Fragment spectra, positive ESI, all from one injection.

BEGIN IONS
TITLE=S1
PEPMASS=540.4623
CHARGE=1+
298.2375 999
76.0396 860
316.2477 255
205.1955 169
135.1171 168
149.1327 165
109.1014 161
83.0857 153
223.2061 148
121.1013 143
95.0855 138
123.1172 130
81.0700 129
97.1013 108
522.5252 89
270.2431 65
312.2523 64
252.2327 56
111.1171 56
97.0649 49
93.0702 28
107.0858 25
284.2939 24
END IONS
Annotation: Ion formula C32H62NO5+; adduct and structure open. Class: Carboxylic acids and derivatives. Estimated probability 1.00. RT 711 s.
Assigned peaks: 76.0396 C2H6NO2+ | 81.0700 C6H9+ | 83.0857 C6H11+ | 95.0855 C7H11+ | 97.0649 C6H9O+ | 97.1013 C7H13+ | 109.1014 C8H13+ | 111.1171 C8H15+ | 121.1013 C9H13+ | 123.1172 C9H15+ | 135.1171 C10H15+ | 149.1327 C11H17+ | 205.1955 C15H25+ | 223.2061 C15H27O+ | 252.2327 C16H30NO+ | 270.2431 C16H32NO2+ | 298.2375 C17H32NO3+ | 316.2477 C17H34NO4+

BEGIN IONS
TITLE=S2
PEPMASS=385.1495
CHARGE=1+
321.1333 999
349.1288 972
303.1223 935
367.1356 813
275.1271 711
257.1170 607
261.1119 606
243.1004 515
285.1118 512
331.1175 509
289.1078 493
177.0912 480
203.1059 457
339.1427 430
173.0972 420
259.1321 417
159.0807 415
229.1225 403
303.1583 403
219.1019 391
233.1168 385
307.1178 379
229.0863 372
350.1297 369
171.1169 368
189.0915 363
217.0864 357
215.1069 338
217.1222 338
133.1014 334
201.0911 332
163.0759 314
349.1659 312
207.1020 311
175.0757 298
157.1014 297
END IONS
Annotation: Likely formula C18H24O9 ([M+H]+, ion C18H25O9+). Estimated probability 0.81. RT 264 s.
Assigned peaks: 133.1014 C10H13+ | 159.0807 C11H11O+ | 163.0759 C10H11O2+ | 171.1169 C13H15+ | 175.0757 C11H11O2+ | 177.0912 C11H13O2+ | 189.0915 C12H13O2+ | 201.0911 C13H13O2+ | 203.1059 C13H15O2+ | 207.1020 C12H15O3+ | 215.1069 C14H15O2+ | 217.0864 C13H13O3+ | 217.1222 C14H17O2+ | 219.1019 C13H15O3+ | 229.1225 C15H17O2+ | 233.1168 C14H17O3+ | 257.1170 C16H17O3+ | 259.1321 C16H19O3+ | 261.1119 C15H17O4+ | 275.1271 C16H19O4+ | 285.1118 C17H17O4+ | 289.1078 C16H17O5+ (loss of C2H8O4) | 303.1223 C17H19O5+ (loss of CH6O4) | 307.1178 C16H19O6+ (loss of C2H6O3) | 321.1333 C17H21O6+ (loss of CH2O2 + H2O) | 331.1175 C18H19O6+ (loss of 3 H2O) | 349.1288 C18H21O7+ (loss of 2 H2O)

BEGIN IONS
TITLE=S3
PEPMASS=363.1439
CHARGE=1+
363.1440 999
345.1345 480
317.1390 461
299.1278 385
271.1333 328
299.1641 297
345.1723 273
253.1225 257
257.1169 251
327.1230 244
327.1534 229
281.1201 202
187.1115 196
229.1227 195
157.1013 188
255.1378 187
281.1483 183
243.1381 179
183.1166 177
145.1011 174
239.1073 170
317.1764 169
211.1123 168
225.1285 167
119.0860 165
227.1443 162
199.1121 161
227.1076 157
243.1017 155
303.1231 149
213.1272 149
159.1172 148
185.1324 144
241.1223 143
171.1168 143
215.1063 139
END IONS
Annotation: Ion formula C19H23O7+; adduct and structure open. Estimated probability 0.99. RT 291 s.
Assigned peaks: 119.0860 C9H11+ | 145.1011 C11H13+ | 159.1172 C12H15+ | 171.1168 C13H15+ | 183.1166 C14H15+ | 185.1324 C14H17+ | 187.1115 C13H15O+ | 199.1121 C14H15O+ | 211.1123 C15H15O+ | 213.1272 C15H17O+ | 215.1063 C14H15O2+ | 225.1285 C16H17O+ | 227.1076 C15H15O2+ | 229.1227 C15H17O2+ | 239.1073 C16H15O2+ | 241.1223 C16H17O2+ | 243.1017 C15H15O3+ | 243.1381 C16H19O2+ | 253.1225 C17H17O2+ | 255.1378 C17H19O2+ | 257.1169 C16H17O3+ | 271.1333 C17H19O3+ (loss of C2H4O4) | 299.1278 C18H19O4+ (loss of CH2O2 + H2O) | 303.1231 C17H19O5+ (loss of C2H4O2) | 317.1390 C18H21O5+ (loss of CH2O2) | 327.1230 C19H19O5+ (loss of 2 H2O) | 345.1345 C19H21O6+ (loss of H2O) | 363.1440 C19H23O7+ precursor

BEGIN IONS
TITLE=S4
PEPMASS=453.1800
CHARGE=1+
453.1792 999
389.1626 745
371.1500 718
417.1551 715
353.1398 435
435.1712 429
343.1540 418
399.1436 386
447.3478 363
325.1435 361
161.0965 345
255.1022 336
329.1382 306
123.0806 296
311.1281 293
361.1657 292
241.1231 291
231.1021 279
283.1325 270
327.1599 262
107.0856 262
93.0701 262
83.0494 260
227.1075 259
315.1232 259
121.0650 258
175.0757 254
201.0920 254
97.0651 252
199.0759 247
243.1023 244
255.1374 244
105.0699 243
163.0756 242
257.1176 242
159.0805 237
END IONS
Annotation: Ion C21H22FN8O3+; neutral C21H21FN8O3, RDBE 15; structure open. RT 283 s.
Assigned peaks: 83.0494 C5H7O+ | 93.0701 C7H9+ | 97.0651 C6H9O+ | 105.0699 C8H9+ | 107.0856 C8H11+ | 121.0650 C8H9O+ | 123.0806 C8H11O+ | 159.0805 C11H11O+ | 163.0756 C10H11O2+ | 231.1021 C14H15O3+ | 243.1023 C15H15O3+ | 311.1281 C15H14FN7+• | 325.1435 C18H19N3O3+• | 327.1599 C16H18FN7+• | 329.1382 C18H15N7+• | 343.1540 C19H17N7+• | 389.1626 C20H18FN8+ (loss of CH2O2 + H2O) | 399.1436 C21H17N7O2+• | 417.1551 C21H19N7O3+• | 453.1792 C21H22FN8O3+ precursor

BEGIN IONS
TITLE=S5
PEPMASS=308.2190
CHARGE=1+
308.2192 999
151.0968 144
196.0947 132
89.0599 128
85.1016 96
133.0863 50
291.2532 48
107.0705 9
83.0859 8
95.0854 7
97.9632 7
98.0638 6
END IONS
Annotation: Ion formula C16H31NNaO3+; adduct and structure open. Another ion of the same compound would help confirm this. Estimated probability 0.93. RT 609 s.
Assigned peaks: 83.0859 C6H11+ | 85.1016 C6H13+ | 95.0854 C7H11+ | 107.0705 C4H11O3+ | 196.0947 C8H15NNaO3+ | 308.2192 C16H31NNaO3+ precursor

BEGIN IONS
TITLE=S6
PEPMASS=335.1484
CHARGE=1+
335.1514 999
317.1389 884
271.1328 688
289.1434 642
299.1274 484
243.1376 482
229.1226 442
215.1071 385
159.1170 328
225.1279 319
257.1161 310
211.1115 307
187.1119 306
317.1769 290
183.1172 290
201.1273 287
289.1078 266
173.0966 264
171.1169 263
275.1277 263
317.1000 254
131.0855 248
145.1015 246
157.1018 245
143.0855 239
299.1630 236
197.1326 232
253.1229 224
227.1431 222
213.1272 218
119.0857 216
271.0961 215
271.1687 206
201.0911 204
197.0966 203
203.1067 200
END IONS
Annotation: No confident match or formula. RT 303 s.

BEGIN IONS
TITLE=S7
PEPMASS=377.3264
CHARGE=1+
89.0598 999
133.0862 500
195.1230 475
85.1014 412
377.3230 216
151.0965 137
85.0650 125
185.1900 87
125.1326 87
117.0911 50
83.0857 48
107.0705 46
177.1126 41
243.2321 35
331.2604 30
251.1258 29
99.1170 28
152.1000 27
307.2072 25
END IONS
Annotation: Ion formula C21H45O5+; adduct and structure open. Class: Organooxygen compounds. Estimated probability 1.00. RT 653 s.
Assigned peaks: 83.0857 C6H11+ | 85.0650 C5H9O+ | 85.1014 C6H13+ | 107.0705 C4H11O3+ | 117.0911 C6H13O2+ | 125.1326 C9H17+ | 151.0965 C6H15O4+ | 185.1900 C12H25O+ | 195.1230 C8H19O5+ | 377.3230 C21H45O5+ precursor

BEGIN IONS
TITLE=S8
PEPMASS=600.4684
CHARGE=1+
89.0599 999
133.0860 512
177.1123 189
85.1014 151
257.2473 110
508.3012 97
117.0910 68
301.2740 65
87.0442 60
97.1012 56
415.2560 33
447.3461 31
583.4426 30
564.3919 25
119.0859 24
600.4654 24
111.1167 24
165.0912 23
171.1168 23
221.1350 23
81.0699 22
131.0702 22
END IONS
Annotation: Likely formula C30H62O10 ([M+NH4]+, ion C30H66NO10+). Class: Organooxygen compounds. Estimated probability 0.95. RT 650 s.
Structure candidates for C30H62O10 [M+NH4]+, most likely first: CCCCCCCCCCOCC(C)OCC(C)OCCOCCOCCOCCOCCOCCOCCO: 0.51 | Polidocanol, CCCCCCCCCCCCOCCOCCOCCOCCOCCOCCOCCOCCOCCO: 0.03 | none of these: 0.46
Assigned peaks: 85.1014 C6H13+ | 87.0442 C4H7O2+ | 89.0599 C4H9O2+ | 97.1012 C7H13+ | 117.0910 C6H13O2+ | 133.0860 C6H13O3+ | 177.1123 C8H17O4+ | 257.2473 C16H33O2+ | 301.2740 C18H37O3+ | 600.4654 C30H66NO10+ precursor

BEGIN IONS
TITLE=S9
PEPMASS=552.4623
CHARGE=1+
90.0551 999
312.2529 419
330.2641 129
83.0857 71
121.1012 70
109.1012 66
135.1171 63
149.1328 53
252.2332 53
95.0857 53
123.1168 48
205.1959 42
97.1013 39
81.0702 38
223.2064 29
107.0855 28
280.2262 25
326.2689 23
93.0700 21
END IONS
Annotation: Ion formula C33H62NO5+; adduct and structure open. Class: Carboxylic acids and derivatives. Estimated probability 0.99. RT 719 s.
Assigned peaks: 83.0857 C6H11+ | 90.0551 C3H8NO2+ | 95.0857 C7H11+ | 109.1012 C8H13+ | 121.1012 C9H13+ | 123.1168 C9H15+ | 135.1171 C10H15+ | 149.1328 C11H17+ | 205.1959 C15H25+ | 252.2332 C16H30NO+ | 312.2529 C18H34NO3+ | 330.2641 C18H36NO4+

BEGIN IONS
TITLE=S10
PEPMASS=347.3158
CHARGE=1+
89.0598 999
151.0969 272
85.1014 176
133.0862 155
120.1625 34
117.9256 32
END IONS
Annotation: Ion formula C20H43O4+; adduct and structure open. Class: Organooxygen compounds. Estimated probability 1.00. RT 682 s.
Assigned peaks: 85.1014 C6H13+ | 151.0969 C6H15O4+

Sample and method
Source given for the study: environmental samples
Mass spectrometer: Q Exactive
Sample: latitude and longitude as deposited: 34.85 N, 121.56 W; material: seawater dissolved organic matter; extract: PPL solid-phase extraction, methanol elution; method: C18 reverse phase, positive ESI, Q Exactive
Data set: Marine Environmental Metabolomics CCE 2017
